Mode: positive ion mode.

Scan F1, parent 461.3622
57.0706:21[C4H9+] 67.0549:5[C5H7+] 69.0705:20[C5H9+] 71.0862:7[C5H11+] 79.0548:5[C6H7+] 81.0705:29[C6H9+] 83.0860:6[C6H11+] 85.1018:7[C6H13+] 91.0550:6[C7H7+] 95.0859:17[C7H11+] 107.0858:6[C8H11+] 109.1014:5[C8H13+] 119.0856:10[C9H11+] 121.1006:5[C9H13+] 133.1012:7[C10H13+] 147.1170:5[C11H15+] 175.1497:5 217.1581:6 231.1490:5 411.3245:9 429.3367:7[C28H45O3+ (loss of CH4O)] 461.3617:100[precursor]
What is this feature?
The ion is C29H49O4+. RT = 7.4 min

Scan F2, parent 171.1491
55.0550:4[C4H7+] 70.0658:9[C4H8N+] 72.0451:56[C3H6NO+ (loss of C6H13N)] 83.0862:13[C6H11+ (loss of C3H8N2O)] 89.0714:74[C3H9N2O+ (loss of C6H10)] 111.0919:14[C6H11N2+ (loss of C3H8O)] 112.1122:5[C7H14N+ (loss of C2H5NO)] 148.9768:4 171.1490:100[precursor]
Annotation?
Ion C9H19N2O+, likely [M+H]+ of C9H18N2O; structure open. RT = 7.4 min.
Possible structures for C9H18N2O [M+H]+ (probability): 3-Cyclohexyl-1,1-dimethylurea, CN(C)C(=O)NC1CCCCC1, p=28%; not listed, p=72%

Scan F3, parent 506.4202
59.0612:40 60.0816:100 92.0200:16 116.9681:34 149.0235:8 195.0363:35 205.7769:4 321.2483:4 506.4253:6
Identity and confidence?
Unknown. RT = 7.3 min

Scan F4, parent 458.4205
50.9357:3 57.0708:25[C4H9+] 69.0706:3[C5H9+] 71.0862:26[C5H11+] 81.0705:10[C6H9+] 83.0860:5[C6H11+] 85.1016:20[C6H13+] 92.0229:4 95.0860:10[C7H11+] 97.1017:3[C7H13+] 98.0968:20[C6H12N+] 114.0918:3[C6H12NO+] 116.1070:4[C6H14NO+] 156.1383:14[C9H18NO+] 174.1485:37[C9H20NO2+] 249.0666:3 325.3101:61[C21H41O2+] 326.3160:3 361.1898:4 366.4251:3 385.7791:3 458.4198:100[precursor]
What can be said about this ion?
The ion is C27H56NO4+. Class: Fatty Acyls. RT = 7.6 min

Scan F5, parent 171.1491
55.0549:4[C4H7+] 70.0657:6[C4H8N+] 72.0451:55[C3H6NO+ (loss of C6H13N)] 83.0861:14[C6H11+ (loss of C3H8N2O)] 89.0714:77[C3H9N2O+ (loss of C6H10)] 110.0966:3[C7H12N+ (loss of C2H7NO)] 111.0919:14[C6H11N2+ (loss of C3H8O)] 112.1124:5[C7H14N+ (loss of C2H5NO)] 148.9769:4 171.1489:100[precursor]
What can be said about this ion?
Ion C9H19N2O+, likely [M+H]+ of C9H18N2O; structure open. RT = 7.5 min.
Possible structures for C9H18N2O [M+H]+ (probability): 3-Cyclohexyl-1,1-dimethylurea, CN(C)C(=O)NC1CCCCC1, p=28%; not listed, p=72%

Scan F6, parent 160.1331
58.0659:5[C3H8N+] 72.0451:22[C3H6NO+ (loss of C5H12O)] 84.0813:97[C5H10N+ (loss of C3H8O2)] 92.0215:5 98.9845:8 117.9636:5 142.1225:100[C8H16NO+ (loss of H2O)] 143.1261:8
Identity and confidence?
The ion is C8H18NO2+. RT = 7.6 min

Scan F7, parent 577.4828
67.0548:64[C5H7+] 69.0705:54[C5H9+] 79.0547:19[C6H7+] 81.0705:93[C6H9+] 83.0860:39[C6H11+] 93.0702:44[C7H9+] 95.0859:84[C7H11+] 97.1015:47[C7H13+] 107.0858:38[C8H11+] 109.1017:36[C8H13+] 111.1168:18[C8H15+] 119.0854:19[C9H11+] 121.1012:71[C9H13+] 123.1171:20[C9H15+] 139.1117:38[C9H15O+] 161.1317:16 203.1280:35[C10H19O4+] 279.2312:30 339.2496:17 375.3602:35 391.3578:19[C26H47O2+] 559.4724:100[C36H63O4+ (loss of H2O)]
What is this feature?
The ion is C36H65O5+. RT = 7.3 min

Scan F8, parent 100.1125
55.0551:26[C4H7+ (loss of C2H7N)] 59.0500:97 83.0861:100[C6H11+ (loss of NH3)] 100.1125:25[precursor]
Best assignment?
The ion is C6H14N+. RT = 7.3 min

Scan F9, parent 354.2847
59.0499:20[C3H7O+] 87.0445:11[C4H7O2+] 103.0757:100[C5H11O2+] 175.1331:7[C9H19O3+]
What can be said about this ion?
Ion C17H40NO6+, likely [M+NH4]+ of C17H36O6; structure open. Class: Organooxygen compounds. RT = 7.6 min.
Possible structures for C17H36O6 [M+NH4]+ (probability): CCCCOCCOCCOCOCCOCCOCCCC, p=42%; not listed, p=58%

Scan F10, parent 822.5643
60.0816:4[C3H10N+] 86.0970:23[C5H12N+] 124.9998:10[C2H6O4P+] 184.0732:100[C5H15NO4P+] 185.0769:4 804.5543:10[C46H79NO8P+ (loss of H2O)]
Identity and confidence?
Ion C46H81NO9P+, likely [M+H]+ of C46H80NO9P; structure open. Class: Glycerophospholipids. RT = 7.6 min

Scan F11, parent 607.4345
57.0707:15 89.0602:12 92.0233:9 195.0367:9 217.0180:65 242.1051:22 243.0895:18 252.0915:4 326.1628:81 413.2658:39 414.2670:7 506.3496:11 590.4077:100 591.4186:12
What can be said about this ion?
Unknown. RT = 7.4 min

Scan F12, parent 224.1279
58.0659:12[C3H8N+] 60.0814:6[C3H10N+] 79.0548:12[C6H7+] 80.9483:2 91.0546:7[C7H7+] 93.0702:43[C7H9+] 95.0861:2[C7H11+] 98.9844:2 119.0494:3[C8H7O+] 121.0649:18[C8H9O+] 121.1012:2[C9H13+] 149.0233:3 165.0543:39[C9H9O3+ (loss of C3H9N)] 165.1378:2 224.1276:100[precursor]
Identity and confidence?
The ion is C12H18NO3+. RT = 7.6 min.
Possible structures for C12H18NO3 [M]+ (probability): tyrosine betaine, C[N+](C)(C)C(Cc1ccc(O)cc1)C(=O)O, p=10%; C[N+](C)(C)CC(OC(=O)O)c1ccccc1 (in silico), p=5%; not listed, p=85%

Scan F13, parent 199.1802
72.0450:11[C3H6NO+] 74.0971:100[C4H12N+] 98.0969:33[C6H12N+] 98.9756:23 100.0761:41[C5H10NO+ (loss of C6H13N)] 116.9861:12 199.1806:41[precursor]
What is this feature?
Ion C11H23N2O+, likely [M+H]+ of C11H22N2O; structure open. RT = 7.7 min.
Possible structures for C11H22N2O [M+H]+ (probability): 3-cyclohexyl-1,1-diethylurea, CCN(CC)C(=O)NC1CCCCC1, p=14%; not listed, p=86%

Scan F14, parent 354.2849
59.0499:22[C3H7O+] 87.0446:11[C4H7O2+] 103.0757:100[C5H11O2+] 175.1325:7[C9H19O3+]
Which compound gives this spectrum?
Ion C17H40NO6+, likely [M+NH4]+ of C17H36O6; structure open. Class: Organooxygen compounds. RT = 7.4 min.
Possible structures for C17H36O6 [M+NH4]+ (probability): CCCCOCCOCCOCOCCOCCOCCCC, p=42%; not listed, p=58%

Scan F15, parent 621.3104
57.0706:41[C4H9+] 83.0494:5[C5H7O+] 92.0192:19 100.1126:16 125.1139:5 147.0201:6[C5H8O3P+] 147.1167:18[C11H15+] 184.0730:9 187.0339:5 215.1428:19[C15H19O+] 223.0516:100[C11H12O3P+] 241.0623:22[C11H14O4P+] 271.2063:21[C19H27O+] 279.1146:43[C15H20O3P+] 335.1779:18[C19H28O3P+] 397.0633:9 433.1538:10[C19H31O7P2+] 453.1219:23 509.1863:50[C25H35O7P2+] 549.5504:5 565.2472:23 621.3126:58[precursor]
What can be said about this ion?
Ion C33H51O7P2+, likely [M+H]+ of C33H50O7P2; structure open. RT = 7.3 min.
Possible structures for C33H50O7P2 [M+H]+ (probability): CC(C)(C)c1ccc(OP2OCC3(CO2)COP(=O)(Oc2ccc(C(C)(C)C)cc2C(C)(C)C)OC3)c(C(C)(C)C)c1, p=30%; CC(C)(C)c1ccc(OP2(=O)OCC3(CO2)COP(=O)(c2ccc(C(C)(C)C)cc2C(C)(C)C)OC3)c(C(C)(C)C)c1 (in silico), p=3%; not listed, p=67%

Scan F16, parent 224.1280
58.0658:10[C3H8N+] 60.0815:8[C3H10N+] 67.0548:3[C5H7+] 79.0549:16[C6H7+] 91.0547:4[C7H7+] 92.0237:4 93.0704:49[C7H9+] 95.0857:2[C7H11+] 98.9845:7 107.0859:7[C8H11+] 121.0650:19[C8H9O+] 121.1012:2[C9H13+] 135.0808:2[C9H11O+ (loss of C3H7NO2)] 149.0233:2 149.0959:3[C10H13O+ (loss of C2H5NO2)] 163.1481:8 165.0544:46[C9H9O3+ (loss of C3H9N)] 187.1488:2 224.1278:100[precursor]
Best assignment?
The ion is C12H18NO3+. RT = 7.4 min.
Possible structures for C12H18NO3 [M]+ (probability): tyrosine betaine, C[N+](C)(C)C(Cc1ccc(O)cc1)C(=O)O, p=10%; C[N+](C)(C)CC(OC(=O)O)c1ccccc1 (in silico), p=5%; not listed, p=85%

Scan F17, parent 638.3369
57.0707:30[C4H9+] 92.0215:9 116.9681:20 120.0810:51 121.0844:17 147.1165:7[C11H15+] 180.1017:24[C10H14NO2+] 181.1053:9 195.0357:34 215.1423:8 223.0518:84[C11H12O3P+] 241.0620:8 242.1574:5 271.2043:9 279.1152:32[C15H20O3P+] 335.1768:20[C12H33O6P2+] 453.1214:28 455.3814:5 509.1847:46 565.2482:32[C29H43O7P2+ (loss of C4H11N)] 621.3105:100[C33H51O7P2+ (loss of NH3)] 622.3062:5[C32H50NO7P2+ (loss of CH4)]
What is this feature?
The ion is C33H54NO7P2+. RT = 7.3 min

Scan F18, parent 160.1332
58.0659:6[C3H8N+] 72.0451:27[C3H6NO+ (loss of C5H12O)] 84.0814:100[C5H10N+ (loss of C3H8O2)] 98.9845:7 142.1226:90[C8H16NO+ (loss of H2O)] 143.1259:4
What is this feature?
The ion is C8H18NO2+. RT = 7.4 min

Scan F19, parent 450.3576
57.0707:4[C4H9+] 59.0612:15 60.0816:100 71.0863:5[C5H11+] 149.0232:22[C8H5O3+]
What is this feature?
The ion is C27H48NO4+. This ion alone may not settle the call. RT = 7.6 min

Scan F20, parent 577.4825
55.0550:15[C4H7+] 57.0707:17[C4H9+] 67.0551:59[C5H7+] 69.0706:58[C5H9+] 81.0704:100[C6H9+] 83.0860:47[C6H11+] 93.0704:37[C7H9+] 95.0861:81[C7H11+] 97.1016:61[C7H13+] 107.0857:19[C8H11+] 109.1013:37[C8H13+] 121.1012:49[C9H13+] 123.1169:31[C9H15+] 125.0964:14[C8H13O+] 135.1164:16[C10H15+] 139.1117:48[C9H15O+] 279.2326:34[C18H31O2+] 375.3625:18[C26H47O+] 405.3710:13 523.4479:13 558.4534:16 559.4720:85[C36H63O4+ (loss of H2O)]
Annotation?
The ion is C36H65O5+. RT = 7.7 min

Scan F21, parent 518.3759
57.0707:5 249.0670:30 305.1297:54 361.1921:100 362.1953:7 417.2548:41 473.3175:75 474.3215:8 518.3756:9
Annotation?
Not annotated. RT = 7.5 min

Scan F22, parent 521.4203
55.0551:30[C4H7+] 67.0549:12[C5H7+] 69.0706:28[C5H9+] 81.0705:26[C6H9+] 83.0497:34[C5H7O+] 83.0861:27[C6H11+] 89.0603:9 93.0703:10[C7H9+] 95.0860:23[C7H11+] 97.1016:28[C7H13+] 101.0601:100[C5H9O2+] 109.1017:14[C8H13+] 111.0443:90[C6H7O2+] 111.1173:12[C8H15+] 121.1012:10[C9H13+] 123.1167:10[C9H15+] 129.0546:40[C6H9O3+] 133.1010:12[C10H13+] 147.0648:13[C6H11O4+] 375.3621:20[C26H47O+] 503.4080:15 521.4208:51[precursor]
What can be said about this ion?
Level 4: C32H57O5+. RT = 7.3 min

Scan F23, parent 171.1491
55.0549:3[C4H7+] 70.0657:8[C4H8N+] 72.0450:57[C3H6NO+ (loss of C6H13N)] 83.0860:17[C6H11+ (loss of C3H8N2O)] 89.0714:74[C3H9N2O+ (loss of C6H10)] 92.0216:5 111.0919:13[C6H11N2+ (loss of C3H8O)] 112.1121:4[C7H14N+ (loss of C2H5NO)] 148.9771:3 171.1489:100[precursor]
Annotation?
Ion C9H19N2O+, likely [M+H]+ of C9H18N2O; structure open. RT = 7.7 min.
Possible structures for C9H18N2O [M+H]+ (probability): 3-Cyclohexyl-1,1-dimethylurea, CN(C)C(=O)NC1CCCCC1, p=28%; not listed, p=72%

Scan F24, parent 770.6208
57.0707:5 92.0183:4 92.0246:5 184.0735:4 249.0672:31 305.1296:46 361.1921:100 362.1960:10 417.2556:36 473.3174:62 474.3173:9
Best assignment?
Not annotated. RT = 7.6 min

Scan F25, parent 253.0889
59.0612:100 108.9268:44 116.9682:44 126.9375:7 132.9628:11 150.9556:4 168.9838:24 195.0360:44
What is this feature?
No annotation. RT = 7.5 min

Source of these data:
Source: Homo sapiens
MS platform: Q-Exactive MS
Study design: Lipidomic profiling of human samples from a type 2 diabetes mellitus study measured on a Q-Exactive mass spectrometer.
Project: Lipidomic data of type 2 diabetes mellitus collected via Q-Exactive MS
